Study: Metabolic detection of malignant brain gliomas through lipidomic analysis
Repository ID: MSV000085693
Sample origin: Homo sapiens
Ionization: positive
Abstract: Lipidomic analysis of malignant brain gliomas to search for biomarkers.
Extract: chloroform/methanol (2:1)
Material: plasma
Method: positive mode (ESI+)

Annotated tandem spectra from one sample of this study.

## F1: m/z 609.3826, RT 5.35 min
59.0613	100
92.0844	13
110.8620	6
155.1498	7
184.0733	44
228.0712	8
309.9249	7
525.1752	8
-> No annotation.

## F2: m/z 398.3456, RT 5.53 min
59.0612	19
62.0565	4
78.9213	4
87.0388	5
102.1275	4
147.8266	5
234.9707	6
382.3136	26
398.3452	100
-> Unassigned.

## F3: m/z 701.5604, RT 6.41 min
86.0974	20	C5H12N+
125.0002	11	C2H6O4P+
184.0737	100	C5H15NO4P+
-> Fragments are those of a sphingomyelin. Mass fits SM 34:2;O2, C39H77N2O6P, as [M+H]+.
